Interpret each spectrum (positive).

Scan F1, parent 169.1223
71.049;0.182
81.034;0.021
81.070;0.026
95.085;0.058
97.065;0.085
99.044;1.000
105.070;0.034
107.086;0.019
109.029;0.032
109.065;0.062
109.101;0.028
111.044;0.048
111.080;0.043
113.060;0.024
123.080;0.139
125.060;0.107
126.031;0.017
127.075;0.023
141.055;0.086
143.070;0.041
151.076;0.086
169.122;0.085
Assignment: Composition C10H17O2+; not identified further. Estimated probability 1.00. Retention time: 2.2 min.
Peaks:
m/z 71.049 C4H7O+
m/z 95.085 C7H11+
m/z 97.065 C6H9O+
m/z 99.044 C5H7O2+
m/z 109.065 C7H9O+
m/z 111.044 C6H7O2+
m/z 111.080 C7H11O+
m/z 123.080 C8H11O+
m/z 125.060 C7H9O2+
m/z 169.122 precursor

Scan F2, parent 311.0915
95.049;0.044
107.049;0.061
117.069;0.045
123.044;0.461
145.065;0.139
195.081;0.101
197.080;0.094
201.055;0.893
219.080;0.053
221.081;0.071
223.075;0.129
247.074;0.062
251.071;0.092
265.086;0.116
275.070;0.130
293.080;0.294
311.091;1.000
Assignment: Composition C18H15O5+; not identified further. Estimated probability 1.00. Retention time: 2.2 min.
Peaks:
m/z 95.049 C6H7O+
m/z 107.049 C7H7O+
m/z 117.069 C9H9+
m/z 123.044 C7H7O2+
m/z 145.065 C10H9O+
m/z 195.081 C14H11O+
m/z 201.055 C12H9O3+
m/z 219.080 C16H11O+
m/z 223.075 C15H11O2+
m/z 247.074 C17H11O2+
m/z 251.071 C16H11O3+
m/z 265.086 C17H13O3+
m/z 275.070 C18H11O3+
m/z 293.080 C18H13O4+
m/z 311.091 precursor

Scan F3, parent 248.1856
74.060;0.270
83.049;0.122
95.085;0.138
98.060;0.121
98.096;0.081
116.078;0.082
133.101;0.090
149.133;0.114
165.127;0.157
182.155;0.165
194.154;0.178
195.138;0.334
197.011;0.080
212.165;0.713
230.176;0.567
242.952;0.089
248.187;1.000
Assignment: Ion C12H26NO4+, likely [M+H]+ of C12H25NO4; structure open. Estimated probability 0.93. Retention time: 2.2 min.
Peaks:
m/z 74.060 C3H8NO+
m/z 83.049 C5H7O+
m/z 95.085 C7H11+
m/z 98.060 C5H8NO+
m/z 98.096 C6H12N+
m/z 133.101 C10H13+
m/z 149.133 C11H17+
m/z 165.127 C11H17O+
m/z 182.155 C11H20NO+
m/z 194.154 C12H20NO+
m/z 195.138 C12H19O2+
m/z 212.165 C12H22NO2+
m/z 230.176 C12H24NO3+
m/z 248.187 precursor

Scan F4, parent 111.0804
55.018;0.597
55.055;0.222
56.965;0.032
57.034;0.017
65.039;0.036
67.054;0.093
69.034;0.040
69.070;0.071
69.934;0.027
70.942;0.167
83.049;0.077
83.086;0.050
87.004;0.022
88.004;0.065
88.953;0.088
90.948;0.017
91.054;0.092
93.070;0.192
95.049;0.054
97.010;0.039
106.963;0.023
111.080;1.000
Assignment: Composition C7H11O+; not identified further. Estimated probability 1.00. Retention time: 2.2 min.
Peaks:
m/z 55.018 C3H3O+
m/z 55.055 C4H7+
m/z 65.039 C5H5+
m/z 67.054 C5H7+
m/z 69.034 C4H5O+
m/z 69.070 C5H9+
m/z 83.049 C5H7O+
m/z 83.086 C6H11+
m/z 93.070 C7H9+
m/z 95.049 C6H7O+
m/z 111.080 precursor

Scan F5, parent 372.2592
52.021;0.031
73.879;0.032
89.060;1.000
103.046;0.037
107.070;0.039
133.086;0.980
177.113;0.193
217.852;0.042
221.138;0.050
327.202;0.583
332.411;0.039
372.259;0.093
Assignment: Ion C16H38NO8+, likely [M+NH4]+ of C16H34O8; structure open. Likely class: Organooxygen compounds. Estimated probability 0.94. Retention time: 2.2 min.
Peaks:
m/z 89.060 C4H9O2+
m/z 133.086 C6H13O3+
m/z 177.113 C8H17O4+
m/z 327.202 C14H31O8+
m/z 372.259 precursor
Candidates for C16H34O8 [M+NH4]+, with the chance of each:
CCOCCOCCOCCOCCOCCOCCOCCO: 0.20
other: 0.80

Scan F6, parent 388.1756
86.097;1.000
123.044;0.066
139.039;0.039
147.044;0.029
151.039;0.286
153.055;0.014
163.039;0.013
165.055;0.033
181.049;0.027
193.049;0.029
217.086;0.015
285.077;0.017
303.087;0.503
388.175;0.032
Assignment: Composition C21H26NO6+; not identified further. Likely class: Flavonoids. Estimated probability 0.99. Retention time: 2.4 min.
Peaks:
m/z 86.097 C5H12N+
m/z 123.044 C7H7O2+
m/z 151.039 C8H7O3+
m/z 303.087 C16H15O6+
m/z 388.175 precursor

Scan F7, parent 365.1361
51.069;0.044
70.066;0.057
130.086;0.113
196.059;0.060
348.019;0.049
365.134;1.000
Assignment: Not annotated. Retention time: 2.4 min.

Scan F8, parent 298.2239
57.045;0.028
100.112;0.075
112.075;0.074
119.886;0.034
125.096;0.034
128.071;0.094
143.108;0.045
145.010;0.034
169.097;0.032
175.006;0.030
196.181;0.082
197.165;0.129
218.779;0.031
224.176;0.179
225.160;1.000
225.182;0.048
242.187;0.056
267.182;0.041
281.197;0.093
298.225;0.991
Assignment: Best formula C14H27N5O2 as [M+H]+; not identified further. Retention time: 2.4 min.
Peaks:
m/z 100.112 C6H14N+
m/z 112.075 C6H10NO+
m/z 128.071 C6H10NO2+
m/z 196.181 C11H22N3+
m/z 197.165 C11H21N2O+
m/z 224.176 C12H22N3O+
m/z 225.160 C12H21N2O2+
m/z 242.187 C12H24N3O2+
m/z 267.182 C13H23N4O2+
m/z 281.197 C14H25N4O2+
m/z 298.225 precursor

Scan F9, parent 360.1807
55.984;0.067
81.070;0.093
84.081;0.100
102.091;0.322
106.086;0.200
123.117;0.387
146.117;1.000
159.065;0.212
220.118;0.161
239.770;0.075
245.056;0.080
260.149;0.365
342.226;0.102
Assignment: Ion formula probably C20H26NO5+. Estimated probability 0.79. Retention time: 2.4 min.
Peaks:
m/z 81.070 C6H9+
m/z 84.081 C5H10N+
m/z 102.091 C5H12NO+
m/z 106.086 C4H12NO2+
m/z 123.117 C9H15+
m/z 146.117 C7H16NO2+
m/z 159.065 C7H11O4+
m/z 220.118 C9H18NO5+
m/z 260.149 C12H22NO5+

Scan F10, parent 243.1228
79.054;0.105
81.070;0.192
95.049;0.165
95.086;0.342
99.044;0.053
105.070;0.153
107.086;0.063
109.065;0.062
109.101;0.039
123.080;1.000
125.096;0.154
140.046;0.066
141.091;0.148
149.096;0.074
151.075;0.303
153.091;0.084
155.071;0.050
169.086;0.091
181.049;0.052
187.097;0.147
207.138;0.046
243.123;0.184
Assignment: Composition C12H19O5+; not identified further. Estimated probability 0.99. Retention time: 2.4 min.
Peaks:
m/z 79.054 C6H7+
m/z 81.070 C6H9+
m/z 95.049 C6H7O+
m/z 95.086 C7H11+
m/z 99.044 C5H7O2+
m/z 105.070 C8H9+
m/z 107.086 C8H11+
m/z 109.065 C7H9O+
m/z 123.080 C8H11O+
m/z 125.096 C8H13O+
m/z 141.091 C8H13O2+
m/z 149.096 C10H13O+
m/z 151.075 C9H11O2+
m/z 153.091 C9H13O2+
m/z 155.071 C8H11O3+
m/z 169.086 C9H13O3+
m/z 181.049 C9H9O4+
m/z 187.097 C9H15O4+
m/z 243.123 precursor

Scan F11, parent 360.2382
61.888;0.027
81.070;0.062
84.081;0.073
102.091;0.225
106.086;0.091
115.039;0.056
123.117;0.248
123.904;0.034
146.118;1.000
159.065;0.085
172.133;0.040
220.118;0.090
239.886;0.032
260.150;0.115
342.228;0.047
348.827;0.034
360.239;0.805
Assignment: Ion C18H34NO6+, likely [M+H]+ of C18H33NO6; structure open. Estimated probability 0.97. Retention time: 2.5 min.
Peaks:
m/z 81.070 C6H9+
m/z 84.081 C5H10N+
m/z 102.091 C5H12NO+
m/z 106.086 C4H12NO2+
m/z 115.039 C5H7O3+
m/z 123.117 C9H15+
m/z 146.118 C7H16NO2+
m/z 159.065 C7H11O4+
m/z 220.118 C9H18NO5+
m/z 260.150 C12H22NO5+
m/z 342.228 C18H32NO5+
m/z 360.239 precursor
Candidates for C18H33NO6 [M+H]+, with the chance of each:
COC(=O)CCC(=O)OC1CC(C)(C)N(OCC(C)(C)O)C(C)(C)C1: 0.04
CC(C)(O)CON1C(C)(C)CC(OC(=O)CCCC(=O)O)CC1(C)C: 0.03
CC1(C)CC(O)CC(C)(C)N1CCOCCOC(=O)CCCC(=O)O (in silico): 0.03
other: 0.90

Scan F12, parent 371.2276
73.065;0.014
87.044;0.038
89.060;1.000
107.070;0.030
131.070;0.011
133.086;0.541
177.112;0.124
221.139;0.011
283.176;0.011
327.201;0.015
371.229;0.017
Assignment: Composition C16H35O9+; not identified further. Estimated probability 0.99. Retention time: 2.5 min.
Peaks:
m/z 89.060 C4H9O2+
m/z 133.086 C6H13O3+
m/z 177.112 C8H17O4+
m/z 371.229 precursor

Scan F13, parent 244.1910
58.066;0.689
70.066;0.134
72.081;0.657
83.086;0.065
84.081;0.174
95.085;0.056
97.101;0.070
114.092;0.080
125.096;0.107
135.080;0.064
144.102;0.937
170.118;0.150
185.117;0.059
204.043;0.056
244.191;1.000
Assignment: Composition C13H26NO3+; not identified further. Estimated probability 0.99. Retention time: 2.6 min.
Peaks:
m/z 58.066 C3H8N+
m/z 70.066 C4H8N+
m/z 72.081 C4H10N+
m/z 83.086 C6H11+
m/z 84.081 C5H10N+
m/z 95.085 C7H11+
m/z 97.101 C7H13+
m/z 114.092 C6H12NO+
m/z 125.096 C8H13O+
m/z 144.102 C7H14NO2+
m/z 170.118 C9H16NO2+
m/z 185.117 C10H17O3+
m/z 244.191 precursor

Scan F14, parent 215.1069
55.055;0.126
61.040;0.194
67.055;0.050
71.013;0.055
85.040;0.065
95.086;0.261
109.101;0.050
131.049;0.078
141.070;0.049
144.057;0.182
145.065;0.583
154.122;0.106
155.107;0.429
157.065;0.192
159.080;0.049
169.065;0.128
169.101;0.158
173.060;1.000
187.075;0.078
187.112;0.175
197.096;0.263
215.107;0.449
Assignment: Composition C14H15O2+; not identified further. Estimated probability 0.99. Retention time: 2.6 min.
Peaks:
m/z 55.055 C4H7+
m/z 67.055 C5H7+
m/z 71.013 C3H3O2+
m/z 95.086 C7H11+
m/z 131.049 C9H7O+
m/z 141.070 C11H9+
m/z 144.057 C10H8O+•
m/z 145.065 C10H9O+
m/z 157.065 C11H9O+
m/z 159.080 C11H11O+
m/z 169.065 C12H9O+
m/z 169.101 C13H13+
m/z 173.060 C11H9O2+
m/z 187.075 C12H11O2+
m/z 187.112 C13H15O+
m/z 197.096 C14H13O+
m/z 215.107 precursor

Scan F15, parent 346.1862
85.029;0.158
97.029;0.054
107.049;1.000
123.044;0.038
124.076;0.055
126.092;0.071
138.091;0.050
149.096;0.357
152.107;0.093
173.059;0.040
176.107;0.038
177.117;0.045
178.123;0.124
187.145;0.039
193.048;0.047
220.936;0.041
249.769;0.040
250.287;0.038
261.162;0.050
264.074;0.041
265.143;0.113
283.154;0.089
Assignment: Ion C16H28NO7+, likely [M+NH4]+ of C16H24O7; structure open. Estimated probability 0.97. Retention time: 2.6 min.
Peaks:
m/z 85.029 C4H5O2+
m/z 97.029 C5H5O2+
m/z 107.049 C7H7O+
m/z 149.096 C10H13O+
m/z 152.107 C9H14NO+
m/z 178.123 C11H16NO+
m/z 265.143 C15H21O4+
m/z 283.154 C15H23O5+
Candidates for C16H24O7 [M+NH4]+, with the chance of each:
Rhododendrin, CC(CCc1ccc(O)cc1)OC1OC(CO)C(O)C(O)C1O: 0.47
CC(O)CCc1ccc(OC2OC(CO)C(O)C(O)C2O)cc1: 0.21
other: 0.32

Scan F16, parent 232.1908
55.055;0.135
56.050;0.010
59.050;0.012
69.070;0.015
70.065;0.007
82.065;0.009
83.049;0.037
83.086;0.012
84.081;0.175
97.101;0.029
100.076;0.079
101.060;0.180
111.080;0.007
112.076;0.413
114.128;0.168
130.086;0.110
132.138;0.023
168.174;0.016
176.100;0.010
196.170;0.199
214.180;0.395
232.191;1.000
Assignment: Ion C12H26NO3+, likely [M+H]+ of C12H25NO3; structure open. Estimated probability 0.99. Retention time: 2.7 min.
Peaks:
m/z 55.055 C4H7+
m/z 83.049 C5H7O+
m/z 84.081 C5H10N+
m/z 97.101 C7H13+
m/z 100.076 C5H10NO+
m/z 101.060 C5H9O2+
m/z 112.076 C6H10NO+
m/z 114.128 C7H16N+
m/z 130.086 C6H12NO2+
m/z 132.138 C7H18NO+
m/z 196.170 C12H22NO+
m/z 214.180 C12H24NO2+
m/z 232.191 precursor

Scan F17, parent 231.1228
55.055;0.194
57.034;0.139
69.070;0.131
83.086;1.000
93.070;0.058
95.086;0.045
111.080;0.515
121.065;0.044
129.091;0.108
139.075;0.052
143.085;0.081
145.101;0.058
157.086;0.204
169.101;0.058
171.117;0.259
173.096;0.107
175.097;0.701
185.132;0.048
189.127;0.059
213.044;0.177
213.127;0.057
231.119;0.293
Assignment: Composition C11H19O5+; not identified further. Estimated probability 0.99. Retention time: 2.7 min.
Peaks:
m/z 55.055 C4H7+
m/z 57.034 C3H5O+
m/z 69.070 C5H9+
m/z 83.086 C6H11+
m/z 93.070 C7H9+
m/z 95.086 C7H11+
m/z 111.080 C7H11O+
m/z 121.065 C8H9O+
m/z 129.091 C7H13O2+
m/z 139.075 C8H11O2+
m/z 157.086 C8H13O3+
m/z 175.097 C8H15O4+
Candidates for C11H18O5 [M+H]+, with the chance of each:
8-(oxiran-2-ylmethoxy)-8-oxooctanoic acid, O=C(O)CCCCCCC(=O)OCC1CO1: 0.20
other: 0.80

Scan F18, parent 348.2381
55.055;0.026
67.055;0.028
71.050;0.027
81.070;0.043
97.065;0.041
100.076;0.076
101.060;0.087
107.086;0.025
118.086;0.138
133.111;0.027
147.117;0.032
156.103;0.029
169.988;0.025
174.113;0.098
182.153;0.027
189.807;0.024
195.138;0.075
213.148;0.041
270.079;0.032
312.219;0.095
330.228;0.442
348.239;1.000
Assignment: Ion formula probably C17H34NO6+. Estimated probability 0.60. Retention time: 2.7 min.
Peaks:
m/z 55.055 C4H7+
m/z 67.055 C5H7+
m/z 71.050 C4H7O+
m/z 81.070 C6H9+
m/z 97.065 C6H9O+
m/z 100.076 C5H10NO+
m/z 101.060 C5H9O2+
m/z 107.086 C8H11+
m/z 118.086 C5H12NO2+
m/z 147.117 C11H15+
m/z 174.113 C8H16NO3+
m/z 182.153 C11H20NO+
m/z 213.148 C12H21O3+
m/z 330.228 C17H32NO5+
m/z 348.239 precursor

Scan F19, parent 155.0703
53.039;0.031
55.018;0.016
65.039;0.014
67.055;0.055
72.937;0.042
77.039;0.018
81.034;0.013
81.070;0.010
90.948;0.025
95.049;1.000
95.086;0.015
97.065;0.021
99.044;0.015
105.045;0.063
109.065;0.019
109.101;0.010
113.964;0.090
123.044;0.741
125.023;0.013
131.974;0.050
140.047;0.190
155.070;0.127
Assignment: Composition C8H11O3+; not identified further. Estimated probability 1.00. Retention time: 2.7 min.
Peaks:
m/z 67.055 C5H7+
m/z 95.049 C6H7O+
m/z 123.044 C7H7O2+
m/z 140.047 C7H8O3+•
m/z 155.070 precursor

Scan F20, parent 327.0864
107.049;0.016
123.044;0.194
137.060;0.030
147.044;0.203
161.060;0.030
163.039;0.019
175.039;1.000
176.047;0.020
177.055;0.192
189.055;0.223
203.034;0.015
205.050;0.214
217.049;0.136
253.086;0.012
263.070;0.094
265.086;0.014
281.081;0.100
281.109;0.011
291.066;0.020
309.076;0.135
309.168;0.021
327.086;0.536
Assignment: Composition C18H15O6+; not identified further. Likely class: Flavonoids. Estimated probability 1.00. Retention time: 2.7 min.
Peaks:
m/z 123.044 C7H7O2+
m/z 147.044 C9H7O2+
m/z 175.039 C10H7O3+
m/z 177.055 C10H9O3+
m/z 189.055 C11H9O3+
m/z 205.050 C11H9O4+
m/z 217.049 C12H9O4+
m/z 263.070 C17H11O3+
m/z 281.081 C17H13O4+
m/z 309.076 C18H13O5+
m/z 327.086 precursor

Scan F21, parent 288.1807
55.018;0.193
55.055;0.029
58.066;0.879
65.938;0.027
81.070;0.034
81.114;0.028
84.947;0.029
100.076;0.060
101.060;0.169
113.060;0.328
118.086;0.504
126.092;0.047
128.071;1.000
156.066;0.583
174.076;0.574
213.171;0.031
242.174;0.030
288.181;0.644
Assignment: Composition C14H26NO5+; not identified further. Estimated probability 0.99. Retention time: 2.8 min.
Peaks:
m/z 55.018 C3H3O+
m/z 58.066 C3H8N+
m/z 100.076 C5H10NO+
m/z 101.060 C5H9O2+
m/z 113.060 C6H9O2+
m/z 118.086 C5H12NO2+
m/z 126.092 C7H12NO+
m/z 128.071 C6H10NO2+
m/z 156.066 C7H10NO3+
m/z 174.076 C7H12NO4+
m/z 288.181 precursor

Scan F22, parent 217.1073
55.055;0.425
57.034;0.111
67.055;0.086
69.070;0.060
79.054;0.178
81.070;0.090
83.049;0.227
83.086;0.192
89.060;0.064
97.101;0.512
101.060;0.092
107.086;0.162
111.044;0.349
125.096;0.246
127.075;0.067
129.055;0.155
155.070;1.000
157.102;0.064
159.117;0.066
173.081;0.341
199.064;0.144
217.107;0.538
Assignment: Ion formula probably C10H17O5+. Estimated probability 0.76. Retention time: 2.8 min.
Peaks:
m/z 55.055 C4H7+
m/z 57.034 C3H5O+
m/z 67.055 C5H7+
m/z 69.070 C5H9+
m/z 79.054 C6H7+
m/z 81.070 C6H9+
m/z 83.049 C5H7O+
m/z 83.086 C6H11+
m/z 89.060 C4H9O2+
m/z 97.101 C7H13+
m/z 101.060 C5H9O2+
m/z 107.086 C8H11+
m/z 111.044 C6H7O2+
m/z 125.096 C8H13O+
m/z 127.075 C7H11O2+
m/z 129.055 C6H9O3+
m/z 155.070 C8H11O3+
m/z 173.081 C8H13O4+
m/z 217.107 precursor

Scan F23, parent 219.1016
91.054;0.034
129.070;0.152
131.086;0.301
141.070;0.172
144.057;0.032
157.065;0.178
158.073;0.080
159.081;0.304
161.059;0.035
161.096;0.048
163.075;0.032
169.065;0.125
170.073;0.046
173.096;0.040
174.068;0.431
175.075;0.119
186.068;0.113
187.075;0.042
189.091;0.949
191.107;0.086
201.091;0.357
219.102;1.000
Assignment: Composition C13H15O3+; not identified further. Estimated probability 1.00. Retention time: 2.8 min.
Peaks:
m/z 129.070 C10H9+
m/z 131.086 C10H11+
m/z 141.070 C11H9+
m/z 157.065 C11H9O+
m/z 159.081 C11H11O+
m/z 161.096 C11H13O+
m/z 169.065 C12H9O+
m/z 173.096 C12H13O+
m/z 174.068 C11H10O2+•
m/z 175.075 C11H11O2+
m/z 186.068 C12H10O2+•
m/z 187.075 C12H11O2+
m/z 189.091 C12H13O2+
m/z 191.107 C12H15O2+
m/z 201.091 C13H13O2+
m/z 219.102 precursor

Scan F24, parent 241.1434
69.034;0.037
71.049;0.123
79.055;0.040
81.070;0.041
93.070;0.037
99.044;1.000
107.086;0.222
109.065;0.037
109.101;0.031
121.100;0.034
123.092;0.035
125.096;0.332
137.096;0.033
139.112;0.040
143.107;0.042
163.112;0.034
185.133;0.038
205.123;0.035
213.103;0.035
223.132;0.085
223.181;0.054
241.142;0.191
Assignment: Ion C13H21O4+, likely [M+H]+ of C13H20O4; structure open. Estimated probability 0.82. Retention time: 2.8 min.
Peaks:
m/z 71.049 C4H7O+
m/z 81.070 C6H9+
m/z 99.044 C5H7O2+
m/z 107.086 C8H11+
m/z 125.096 C8H13O+
m/z 139.112 C9H15O+
m/z 143.107 C8H15O2+
m/z 241.142 precursor
Candidates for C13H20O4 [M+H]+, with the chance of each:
6,6-dimethylundecane-2,5,7,10-tetrone, CC(=O)CCC(=O)C(C)(C)C(=O)CCC(C)=O (in silico): 0.13
tridecane-2,5,9,12-tetrone, CC(=O)CCC(=O)CCCC(=O)CCC(C)=O: 0.08
CC12CCC3(OO1)C(C)(C)CCC(=O)C3(C)O2: 0.03
other: 0.76

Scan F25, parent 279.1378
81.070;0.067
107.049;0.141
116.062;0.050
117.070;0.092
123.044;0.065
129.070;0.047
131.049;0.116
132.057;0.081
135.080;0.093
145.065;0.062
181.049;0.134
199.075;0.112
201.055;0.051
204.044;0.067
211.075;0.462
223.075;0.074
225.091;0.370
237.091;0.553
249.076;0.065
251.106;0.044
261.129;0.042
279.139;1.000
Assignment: Composition C19H19O2+; not identified further. Estimated probability 0.96. Retention time: 2.9 min.
Peaks:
m/z 81.070 C6H9+
m/z 107.049 C7H7O+
m/z 117.070 C9H9+
m/z 123.044 C7H7O2+
m/z 129.070 C10H9+
m/z 131.049 C9H7O+
m/z 132.057 C9H8O+•
m/z 135.080 C9H11O+
m/z 145.065 C10H9O+
m/z 199.075 C13H11O2+
m/z 211.075 C14H11O2+
m/z 223.075 C15H11O2+
m/z 225.091 C15H13O2+
m/z 237.091 C16H13O2+
m/z 251.106 C17H15O2+
m/z 279.139 precursor

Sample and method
Source given for the study: environmental samples
MS platform: Q Exactive
This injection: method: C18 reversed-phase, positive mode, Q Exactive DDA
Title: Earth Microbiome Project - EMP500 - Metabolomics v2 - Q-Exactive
